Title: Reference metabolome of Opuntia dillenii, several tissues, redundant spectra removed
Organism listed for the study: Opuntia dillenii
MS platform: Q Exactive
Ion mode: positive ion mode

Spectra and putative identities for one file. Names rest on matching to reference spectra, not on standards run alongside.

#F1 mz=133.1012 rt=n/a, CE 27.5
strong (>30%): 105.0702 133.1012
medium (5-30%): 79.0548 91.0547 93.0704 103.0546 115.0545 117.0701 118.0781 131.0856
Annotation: Composition C10H13+; not identified further.
Peak formulas, by exact mass: 79.0548 = C6H7+ (C4H6 lost); 91.0547 = C7H7+ (C3H6 lost); 93.0704 = C7H9+ (C3H4 lost); 103.0546 = C8H7+ (C2H6 lost); 105.0702 = C8H9+ (C2H4 lost); 117.0701 = C9H9+ (CH4 lost); 118.0781 = C9H10+•; 133.1012 = C10H13+ precursor

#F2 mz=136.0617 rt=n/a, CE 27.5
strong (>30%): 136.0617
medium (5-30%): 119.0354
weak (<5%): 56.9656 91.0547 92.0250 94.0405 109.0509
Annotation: Composition C5H6N5+; not identified further. Likely class: Imidazopyrimidines.
Peak formulas, by exact mass: 92.0250 = C4H2N3+ (CH4N2 lost); 94.0405 = C4H4N3+ (CH2N2 lost); 109.0509 = C4H5N4+ (HCN lost); 119.0354 = C5H3N4+ (NH3 lost); 136.0617 = C5H6N5+ precursor

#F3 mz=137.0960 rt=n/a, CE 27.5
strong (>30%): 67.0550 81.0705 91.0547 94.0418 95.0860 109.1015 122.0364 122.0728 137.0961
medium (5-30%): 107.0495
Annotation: Ion C9H13O+, likely [M+H]+ of C9H12O; structure open.
Peak formulas, by exact mass: 67.0550 = C5H7+ (C4H6O lost); 81.0705 = C6H9+ (C3H4O lost); 91.0547 = C7H7+ (C2H6O lost); 94.0418 = C6H6O+•; 95.0860 = C7H11+ (C2H2O lost); 107.0495 = C7H7O+ (C2H6 lost); 109.1015 = C8H13+ (CO lost); 122.0728 = C8H10O+•; 137.0961 = C9H13O+ precursor
Possible structures for C9H12O [M+H]+ (probability): Mesitol, Cc1cc(C)c(O)c(C)c1 (0.40); 2,4,4-trimethylcyclohexa-2,5-dien-1-one, CC1=CC(C)(C)C=CC1=O (0.20); 2,3,6-Trimethylphenol, Cc1ccc(C)c(O)c1C (0.06); 3,4,5-trimethylphenol, Cc1cc(O)cc(C)c1C (0.05); 2,3,5-trimethylphenol, Cc1cc(C)c(C)c(O)c1 (0.04); none of these (0.25)

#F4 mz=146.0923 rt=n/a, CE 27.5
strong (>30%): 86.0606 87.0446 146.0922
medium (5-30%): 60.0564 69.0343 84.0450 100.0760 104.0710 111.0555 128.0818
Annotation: Formula C5H11N3O2, ion [M+H]+. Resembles 4-guanidinobutanoic acid (N=C(N)NCCCC(=O)O) but not peak for peak; possibly an isomer.
Peak formulas, by exact mass: 69.0343 = C4H5O+ (CH7N3O lost); 86.0606 = C4H8NO+ (CH4N2O lost); 87.0446 = C4H7O2+ (CH5N3 lost); 104.0710 = C4H10NO2+ (CH2N2 lost); 111.0555 = C5H7N2O+ (H2O + NH3 lost); 128.0818 = C5H10N3O+ (H2O lost); 146.0922 = C5H12N3O2+ precursor

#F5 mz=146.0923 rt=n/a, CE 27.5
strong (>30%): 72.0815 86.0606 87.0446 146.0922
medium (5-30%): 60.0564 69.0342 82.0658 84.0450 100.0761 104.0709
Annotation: Ion C5H12N3O2+, likely [M+H]+ of C5H11N3O2; structure open.
Peak formulas, by exact mass: 69.0342 = C4H5O+ (CH7N3O lost); 72.0815 = C4H10N+ (CH2N2O2 lost); 84.0450 = C4H6NO+ (CH6N2O lost); 86.0606 = C4H8NO+ (CH4N2O lost); 87.0446 = C4H7O2+ (CH5N3 lost); 104.0709 = C4H10NO2+ (CH2N2 lost); 146.0922 = C5H12N3O2+ precursor
Possible structures for C5H11N3O2 [M+H]+ (probability): 4-guanidinobutanoic acid, NC(N)=NCCCC(=O)O (0.42); 4-(hydrazinylmethylideneamino)butanoic acid, NN=CNCCCC(=O)O (0.09); none of these (0.49)

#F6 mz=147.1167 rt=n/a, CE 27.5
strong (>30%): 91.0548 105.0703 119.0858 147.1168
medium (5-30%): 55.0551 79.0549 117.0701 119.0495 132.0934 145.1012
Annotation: Composition C11H15+; not identified further.
Peak formulas, by exact mass: 55.0551 = C4H7+ (C7H8 lost); 79.0549 = C6H7+ (C5H8 lost); 91.0548 = C7H7+ (C4H8 lost); 105.0703 = C8H9+ (C3H6 lost); 117.0701 = C9H9+ (C2H6 lost); 119.0858 = C9H11+ (C2H4 lost); 147.1168 = C11H15+ precursor

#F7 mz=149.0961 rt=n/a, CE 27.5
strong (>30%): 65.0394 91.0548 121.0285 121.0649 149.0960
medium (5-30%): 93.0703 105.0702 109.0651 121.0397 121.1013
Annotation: Composition C10H13O+; not identified further.
Peak formulas, by exact mass: 65.0394 = C5H5+ (C5H8O lost); 91.0548 = C7H7+ (C3H6O lost); 93.0703 = C7H9+ (C3H4O lost); 105.0702 = C8H9+ (C2H4O lost); 109.0651 = C7H9O+ (C3H4 lost); 121.0649 = C8H9O+ (C2H4 lost); 121.1013 = C9H13+ (CO lost); 149.0960 = C10H13O+ precursor

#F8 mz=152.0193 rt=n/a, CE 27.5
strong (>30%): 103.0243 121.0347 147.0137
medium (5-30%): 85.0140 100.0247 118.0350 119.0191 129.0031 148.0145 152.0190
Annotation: Not annotated.

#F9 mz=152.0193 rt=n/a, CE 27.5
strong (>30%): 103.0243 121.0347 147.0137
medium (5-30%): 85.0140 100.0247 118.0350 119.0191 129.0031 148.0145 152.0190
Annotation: Unknown.

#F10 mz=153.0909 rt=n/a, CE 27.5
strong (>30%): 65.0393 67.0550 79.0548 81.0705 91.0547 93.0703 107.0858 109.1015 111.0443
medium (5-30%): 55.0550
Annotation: Composition C9H13O2+; not identified further.
Peak formulas, by exact mass: 55.0550 = C4H7+ (C5H6O2 lost); 65.0393 = C5H5+ (C4H8O2 lost); 67.0550 = C5H7+ (C4H6O2 lost); 79.0548 = C6H7+ (C3H6O2 lost); 81.0705 = C6H9+ (C3H4O2 lost); 91.0547 = C7H7+ (C2H6O2 lost); 93.0703 = C7H9+ (C2H4O2 lost); 107.0858 = C8H11+ (CH2O2 lost); 109.1015 = C8H13+ (CO2 lost); 111.0443 = C6H7O2+ (C3H6 lost)

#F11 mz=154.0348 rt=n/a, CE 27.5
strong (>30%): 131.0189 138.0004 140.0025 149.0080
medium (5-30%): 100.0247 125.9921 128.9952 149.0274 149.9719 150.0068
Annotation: Unknown.

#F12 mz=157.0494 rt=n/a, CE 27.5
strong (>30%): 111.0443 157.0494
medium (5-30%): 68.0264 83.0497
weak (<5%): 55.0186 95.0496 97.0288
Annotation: Ion C7H9O4+, likely [M+H]+ of C7H8O4; structure open.
Peak formulas, by exact mass: 83.0497 = C5H7O+ (C2H2O3 lost); 95.0496 = C6H7O+ (CH2O3 lost); 97.0288 = C5H5O2+ (C2H4O2 lost); 111.0443 = C6H7O2+ (CH2O2 lost); 157.0494 = C7H9O4+ precursor
Possible structures for C7H8O4 [M+H]+ (probability): Opuntiol, COc1cc(CO)oc(=O)c1 (0.21); COc1cc(=O)occ1CO (in silico) (0.05); none of these (0.74)

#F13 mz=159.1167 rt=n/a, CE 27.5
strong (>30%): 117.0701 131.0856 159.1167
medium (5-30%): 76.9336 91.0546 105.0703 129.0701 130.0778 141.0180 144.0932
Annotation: Composition C12H15+; not identified further.
Peak formulas, by exact mass: 91.0546 = C7H7+ (C5H8 lost); 105.0703 = C8H9+ (C4H6 lost); 117.0701 = C9H9+ (C3H6 lost); 129.0701 = C10H9+ (C2H6 lost); 130.0778 = C10H10+•; 131.0856 = C10H11+ (C2H4 lost); 144.0932 = C11H12+•; 159.1167 = C12H15+ precursor

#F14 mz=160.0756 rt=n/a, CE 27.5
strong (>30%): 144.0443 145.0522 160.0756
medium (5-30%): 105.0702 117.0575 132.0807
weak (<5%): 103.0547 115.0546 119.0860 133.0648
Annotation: Composition C10H10NO+; not identified further.
Peak formulas, by exact mass: 105.0702 = C8H9+ (C2HNO lost); 117.0575 = C8H7N+•; 132.0807 = C9H10N+ (CO lost); 133.0648 = C9H9O+ (HCN lost); 144.0443 = C9H6NO+ (CH4 lost); 145.0522 = C9H7NO+•; 160.0756 = C10H10NO+ precursor

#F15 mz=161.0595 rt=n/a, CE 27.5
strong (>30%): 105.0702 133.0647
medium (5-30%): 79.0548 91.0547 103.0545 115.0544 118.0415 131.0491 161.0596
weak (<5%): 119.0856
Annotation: Composition C10H9O2+; not identified further.
Peak formulas, by exact mass: 79.0548 = C6H7+ (C4H2O2 lost); 91.0547 = C7H7+ (C3H2O2 lost); 103.0545 = C8H7+ (C2H2O2 lost); 105.0702 = C8H9+ (C2O2 lost); 115.0544 = C9H7+ (CH2O2 lost); 118.0415 = C8H6O+•; 131.0491 = C9H7O+ (CH2O lost); 133.0647 = C9H9O+ (CO lost); 161.0596 = C10H9O2+ precursor
Possible structures for C10H8O2 [M+H]+ (probability): Viburtinal, Cc1cocc2c(C=O)ccc1-2 (0.09); 3-methyl-1-benzofuran-7-carbaldehyde, Cc1coc2c(C=O)cccc12 (0.04); none of these (0.87)

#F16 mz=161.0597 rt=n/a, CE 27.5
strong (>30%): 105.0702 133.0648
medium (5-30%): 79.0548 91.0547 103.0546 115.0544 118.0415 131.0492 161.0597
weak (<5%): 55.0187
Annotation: Composition C10H9O2+; not identified further.
Peak formulas, by exact mass: 55.0187 = C3H3O+; 79.0548 = C6H7+ (C4H2O2 lost); 91.0547 = C7H7+ (C3H2O2 lost); 103.0546 = C8H7+ (C2H2O2 lost); 105.0702 = C8H9+ (C2O2 lost); 115.0544 = C9H7+ (CH2O2 lost); 118.0415 = C8H6O+•; 131.0492 = C9H7O+ (CH2O lost); 133.0648 = C9H9O+ (CO lost); 161.0597 = C10H9O2+ precursor
Possible structures for C10H8O2 [M+H]+ (probability): Viburtinal, Cc1cocc2c(C=O)ccc1-2 (0.09); 3-methyl-1-benzofuran-7-carbaldehyde, Cc1coc2c(C=O)cccc12 (0.04); none of these (0.87)

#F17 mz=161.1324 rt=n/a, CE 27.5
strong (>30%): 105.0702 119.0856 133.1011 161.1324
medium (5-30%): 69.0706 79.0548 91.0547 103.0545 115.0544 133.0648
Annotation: Composition C12H17+; not identified further.
Peak formulas, by exact mass: 69.0706 = C5H9+ (C7H8 lost); 79.0548 = C6H7+ (C6H10 lost); 91.0547 = C7H7+ (C5H10 lost); 103.0545 = C8H7+ (C4H10 lost); 105.0702 = C8H9+ (C4H8 lost); 119.0856 = C9H11+ (C3H6 lost); 133.1011 = C10H13+ (C2H4 lost); 161.1324 = C12H17+ precursor

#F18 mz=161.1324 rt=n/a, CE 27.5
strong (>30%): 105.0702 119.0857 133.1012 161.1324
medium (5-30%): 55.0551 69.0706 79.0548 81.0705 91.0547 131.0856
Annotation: Composition C12H17+; not identified further.
Peak formulas, by exact mass: 55.0551 = C4H7+; 69.0706 = C5H9+ (C7H8 lost); 79.0548 = C6H7+ (C6H10 lost); 81.0705 = C6H9+ (C6H8 lost); 91.0547 = C7H7+ (C5H10 lost); 105.0702 = C8H9+ (C4H8 lost); 119.0857 = C9H11+ (C3H6 lost); 131.0856 = C10H11+ (C2H6 lost); 133.1012 = C10H13+ (C2H4 lost); 161.1324 = C12H17+ precursor

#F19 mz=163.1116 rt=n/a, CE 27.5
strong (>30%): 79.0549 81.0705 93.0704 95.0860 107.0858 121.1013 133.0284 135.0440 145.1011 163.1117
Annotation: Composition C11H15O+; not identified further.
Peak formulas, by exact mass: 79.0549 = C6H7+ (C5H8O lost); 81.0705 = C6H9+ (C5H6O lost); 93.0704 = C7H9+ (C4H6O lost); 95.0860 = C7H11+ (C4H4O lost); 107.0858 = C8H11+ (C3H4O lost); 121.1013 = C9H13+ (C2H2O lost); 145.1011 = C11H13+ (H2O lost); 163.1117 = C11H15O+ precursor

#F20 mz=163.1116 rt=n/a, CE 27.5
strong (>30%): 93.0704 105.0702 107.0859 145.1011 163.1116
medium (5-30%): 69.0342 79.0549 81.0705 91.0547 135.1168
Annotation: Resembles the [M+H-2H2O]+ spectrum of Dihydrojasmonic Acid (CCCCCC1C(=O)CCC1CC(=O)O, m/z 177.1274); the precursor differs by -CH2. That gives C11H15O+. The formula is firmer than the structure.
Peak formulas, by exact mass: 69.0342 = C4H5O+ (C7H10 lost); 79.0549 = C6H7+ (C5H8O lost); 81.0705 = C6H9+ (C5H6O lost); 91.0547 = C7H7+ (C4H8O lost); 93.0704 = C7H9+ (C4H6O lost); 105.0702 = C8H9+ (C3H6O lost); 107.0859 = C8H11+ (C3H4O lost); 135.1168 = C10H15+ (CO lost); 145.1011 = C11H13+ (H2O lost); 163.1116 = C11H15O+ precursor

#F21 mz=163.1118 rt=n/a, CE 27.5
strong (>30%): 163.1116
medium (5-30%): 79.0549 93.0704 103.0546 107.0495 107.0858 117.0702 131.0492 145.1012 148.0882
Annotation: Composition C11H15O+; not identified further.
Peak formulas, by exact mass: 79.0549 = C6H7+ (C5H8O lost); 93.0704 = C7H9+ (C4H6O lost); 103.0546 = C8H7+ (C3H8O lost); 107.0495 = C7H7O+ (C4H8 lost); 107.0858 = C8H11+ (C3H4O lost); 117.0702 = C9H9+ (C2H6O lost); 145.1012 = C11H13+ (H2O lost); 148.0882 = C10H12O+•; 163.1116 = C11H15O+ precursor

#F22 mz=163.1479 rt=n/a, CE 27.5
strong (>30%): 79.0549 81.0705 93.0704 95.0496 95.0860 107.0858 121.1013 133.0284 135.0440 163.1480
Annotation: Composition C12H19+; not identified further.
Peak formulas, by exact mass: 79.0549 = C6H7+ (C6H12 lost); 81.0705 = C6H9+ (C6H10 lost); 93.0704 = C7H9+ (C5H10 lost); 95.0860 = C7H11+ (C5H8 lost); 107.0858 = C8H11+ (C4H8 lost); 121.1013 = C9H13+ (C3H6 lost); 163.1480 = C12H19+ precursor

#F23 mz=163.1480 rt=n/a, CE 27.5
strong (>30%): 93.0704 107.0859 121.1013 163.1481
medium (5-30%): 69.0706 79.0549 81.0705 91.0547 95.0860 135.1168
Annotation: Composition C12H19+; not identified further.
Peak formulas, by exact mass: 69.0706 = C5H9+ (C7H10 lost); 79.0549 = C6H7+ (C6H12 lost); 81.0705 = C6H9+ (C6H10 lost); 91.0547 = C7H7+ (C5H12 lost); 93.0704 = C7H9+ (C5H10 lost); 95.0860 = C7H11+ (C5H8 lost); 107.0859 = C8H11+ (C4H8 lost); 121.1013 = C9H13+ (C3H6 lost); 135.1168 = C10H15+ (C2H4 lost); 163.1481 = C12H19+ precursor

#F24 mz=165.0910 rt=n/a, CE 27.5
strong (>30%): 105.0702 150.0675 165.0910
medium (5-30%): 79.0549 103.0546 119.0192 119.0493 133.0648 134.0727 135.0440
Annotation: Composition C10H13O2+; not identified further.
Peak formulas, by exact mass: 79.0549 = C6H7+ (C4H6O2 lost); 103.0546 = C8H7+ (C2H6O2 lost); 105.0702 = C8H9+ (C2H4O2 lost); 119.0493 = C8H7O+ (C2H6O lost); 133.0648 = C9H9O+ (CH4O lost); 134.0727 = C9H10O+•; 135.0440 = C8H7O2+ (C2H6 lost); 150.0675 = C9H10O2+•; 165.0910 = C10H13O2+ precursor

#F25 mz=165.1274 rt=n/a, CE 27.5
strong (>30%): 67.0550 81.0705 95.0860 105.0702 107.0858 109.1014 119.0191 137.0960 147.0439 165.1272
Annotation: Composition C11H17O+; not identified further.
Peak formulas, by exact mass: 67.0550 = C5H7+ (C6H10O lost); 81.0705 = C6H9+ (C5H8O lost); 95.0860 = C7H11+ (C4H6O lost); 105.0702 = C8H9+ (C3H8O lost); 107.0858 = C8H11+ (C3H6O lost); 109.1014 = C8H13+ (C3H4O lost); 137.0960 = C9H13O+ (C2H4 lost); 165.1272 = C11H17O+ precursor

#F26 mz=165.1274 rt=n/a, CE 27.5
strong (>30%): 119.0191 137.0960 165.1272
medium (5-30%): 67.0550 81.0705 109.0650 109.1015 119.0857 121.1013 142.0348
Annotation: Composition C11H17O+; not identified further.
Peak formulas, by exact mass: 67.0550 = C5H7+ (C6H10O lost); 81.0705 = C6H9+ (C5H8O lost); 109.0650 = C7H9O+ (C4H8 lost); 109.1015 = C8H13+ (C3H4O lost); 119.0857 = C9H11+ (C2H6O lost); 121.1013 = C9H13+ (C2H4O lost); 137.0960 = C9H13O+ (C2H4 lost); 165.1272 = C11H17O+ precursor

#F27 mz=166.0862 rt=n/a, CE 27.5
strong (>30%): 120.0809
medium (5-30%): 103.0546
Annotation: Phenylalanine, C9H11NO2, [M+H]+, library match (level 2). SMILES NC(Cc1ccccc1)C(=O)O.
Peak formulas, by exact mass: 103.0546 = C8H7+ (CH5NO2 lost); 120.0809 = C8H10N+ (CH2O2 lost)

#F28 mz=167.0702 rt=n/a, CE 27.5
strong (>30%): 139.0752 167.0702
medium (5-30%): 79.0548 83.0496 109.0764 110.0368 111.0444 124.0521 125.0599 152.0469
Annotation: Composition C9H11O3+; not identified further.
Peak formulas, by exact mass: 79.0548 = C6H7+ (C3H4O3 lost); 83.0496 = C5H7O+ (C4H4O2 lost); 110.0368 = C6H6O2+•; 111.0444 = C6H7O2+ (C3H4O lost); 124.0521 = C7H8O2+•; 125.0599 = C7H9O2+ (C2H2O lost); 139.0752 = C8H11O2+ (CO lost); 152.0469 = C8H8O3+•; 167.0702 = C9H11O3+ precursor

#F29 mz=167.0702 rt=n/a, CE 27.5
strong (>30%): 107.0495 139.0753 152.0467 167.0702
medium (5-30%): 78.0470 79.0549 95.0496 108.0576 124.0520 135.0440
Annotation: Composition C9H11O3+; not identified further.
Peak formulas, by exact mass: 79.0549 = C6H7+ (C3H4O3 lost); 95.0496 = C6H7O+ (C3H4O2 lost); 107.0495 = C7H7O+ (C2H4O2 lost); 124.0520 = C7H8O2+•; 135.0440 = C8H7O2+ (CH4O lost); 139.0753 = C8H11O2+ (CO lost); 152.0467 = C8H8O3+•; 167.0702 = C9H11O3+ precursor

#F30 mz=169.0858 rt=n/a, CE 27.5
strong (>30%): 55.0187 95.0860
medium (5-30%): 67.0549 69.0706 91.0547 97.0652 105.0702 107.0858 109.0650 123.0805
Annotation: Composition C9H13O3+; not identified further.
Peak formulas, by exact mass: 55.0187 = C3H3O+; 67.0549 = C5H7+; 69.0706 = C5H9+; 91.0547 = C7H7+ (C2H6O3 lost); 95.0860 = C7H11+ (C2H2O3 lost); 97.0652 = C6H9O+ (C3H4O2 lost); 105.0702 = C8H9+ (CH2O2 + H2O lost); 107.0858 = C8H11+ (CH2O3 lost); 109.0650 = C7H9O+ (C2H4O2 lost); 123.0805 = C8H11O+ (CH2O2 lost)

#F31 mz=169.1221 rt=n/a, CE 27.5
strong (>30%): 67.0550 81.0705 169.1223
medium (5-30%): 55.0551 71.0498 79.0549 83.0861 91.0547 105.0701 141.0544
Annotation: Composition C10H17O2+; not identified further.
Peak formulas, by exact mass: 55.0551 = C4H7+; 67.0550 = C5H7+; 71.0498 = C4H7O+ (C6H10O lost); 79.0549 = C6H7+ (C4H10O2 lost); 81.0705 = C6H9+ (C4H8O2 lost); 83.0861 = C6H11+ (C4H6O2 lost); 91.0547 = C7H7+ (C3H10O2 lost); 105.0701 = C8H9+ (C2H8O2 lost); 169.1223 = C10H17O2+ precursor

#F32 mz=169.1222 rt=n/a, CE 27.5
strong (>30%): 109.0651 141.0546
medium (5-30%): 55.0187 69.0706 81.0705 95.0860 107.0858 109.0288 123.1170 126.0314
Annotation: Ion C10H17O2+, likely [M+H]+ of C10H16O2; structure open.
Peak formulas, by exact mass: 55.0187 = C3H3O+; 69.0706 = C5H9+; 81.0705 = C6H9+ (C4H8O2 lost); 95.0860 = C7H11+ (C3H6O2 lost); 107.0858 = C8H11+ (C2H6O2 lost); 109.0651 = C7H9O+ (C3H8O lost); 123.1170 = C9H15+ (CH2O2 lost)
Possible structures for C10H16O2 [M+H]+ (probability): CC1=CC(O)C(C(C)C)CC1=O (0.09); 5-hydroxy-3-methyl-6-propan-2-ylcyclohex-2-en-1-one, CC1=CC(=O)C(C(C)C)C(O)C1 (0.06); Geranic acid, CC(C)=CCCC(C)=CC(=O)O (0.03); none of these (0.82)

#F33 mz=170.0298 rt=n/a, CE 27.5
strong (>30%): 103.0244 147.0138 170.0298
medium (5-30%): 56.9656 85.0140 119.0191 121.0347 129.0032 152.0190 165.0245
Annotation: Not annotated.

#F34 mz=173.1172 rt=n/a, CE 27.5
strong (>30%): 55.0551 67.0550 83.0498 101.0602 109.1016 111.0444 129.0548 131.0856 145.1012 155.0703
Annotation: Ion C9H17O3+, likely [M+H]+ of C9H16O3; structure open.
Peak formulas, by exact mass: 55.0551 = C4H7+; 67.0550 = C5H7+; 83.0498 = C5H7O+ (C4H10O2 lost); 101.0602 = C5H9O2+ (C4H8O lost); 109.1016 = C8H13+ (CH2O2 + H2O lost); 111.0444 = C6H7O2+ (C3H10O lost); 129.0548 = C6H9O3+ (C3H8 lost)

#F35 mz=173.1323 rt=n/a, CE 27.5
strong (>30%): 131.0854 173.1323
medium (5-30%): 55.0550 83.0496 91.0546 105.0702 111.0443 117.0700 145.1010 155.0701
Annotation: Composition C13H17+; not identified further.
Peak formulas, by exact mass: 55.0550 = C4H7+; 91.0546 = C7H7+ (C6H10 lost); 105.0702 = C8H9+ (C5H8 lost); 117.0700 = C9H9+ (C4H8 lost); 131.0854 = C10H11+ (C3H6 lost); 145.1010 = C11H13+ (C2H4 lost); 173.1323 = C13H17+ precursor

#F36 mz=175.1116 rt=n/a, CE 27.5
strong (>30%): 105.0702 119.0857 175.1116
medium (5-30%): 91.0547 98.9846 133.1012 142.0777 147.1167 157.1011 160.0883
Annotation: Composition C12H15O+; not identified further.
Peak formulas, by exact mass: 91.0547 = C7H7+ (C5H8O lost); 105.0702 = C8H9+ (C4H6O lost); 119.0857 = C9H11+ (C3H4O lost); 133.1012 = C10H13+ (C2H2O lost); 142.0777 = C11H10+•; 147.1167 = C11H15+ (CO lost); 157.1011 = C12H13+ (H2O lost); 160.0883 = C11H12O+•; 175.1116 = C12H15O+ precursor

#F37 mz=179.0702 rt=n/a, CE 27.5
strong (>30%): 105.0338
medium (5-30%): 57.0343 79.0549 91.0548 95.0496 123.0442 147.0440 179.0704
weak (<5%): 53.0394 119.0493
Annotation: Composition C10H11O3+; not identified further.
Peak formulas, by exact mass: 53.0394 = C4H5+; 57.0343 = C3H5O+; 79.0549 = C6H7+; 91.0548 = C7H7+ (C3H4O3 lost); 95.0496 = C6H7O+ (C4H4O2 lost); 105.0338 = C7H5O+ (C3H6O2 lost); 119.0493 = C8H7O+ (C2H4O2 lost); 123.0442 = C7H7O2+ (C3H4O lost); 147.0440 = C9H7O2+ (CH4O lost); 179.0704 = C10H11O3+ precursor

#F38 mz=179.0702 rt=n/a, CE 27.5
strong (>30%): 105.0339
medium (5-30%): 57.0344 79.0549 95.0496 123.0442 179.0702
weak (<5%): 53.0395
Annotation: Composition C10H11O3+; not identified further.
Peak formulas, by exact mass: 53.0395 = C4H5+; 57.0344 = C3H5O+; 79.0549 = C6H7+; 95.0496 = C6H7O+ (C4H4O2 lost); 105.0339 = C7H5O+ (C3H6O2 lost); 123.0442 = C7H7O2+ (C3H4O lost); 179.0702 = C10H11O3+ precursor
Possible structures (probability): oxiran-2-ylmethyl benzoate, O=C(OCC1CO1)c1ccccc1 as [M+H]+ (0.08); 2,3-dihydroxypropyl benzoate, O=C(OCC(O)CO)c1ccccc1 as [M+H-H2O]+ (0.05); O=C(OCC=CO)c1ccccc1 as [M+H]+ (in silico) (0.03); none of these (0.84)
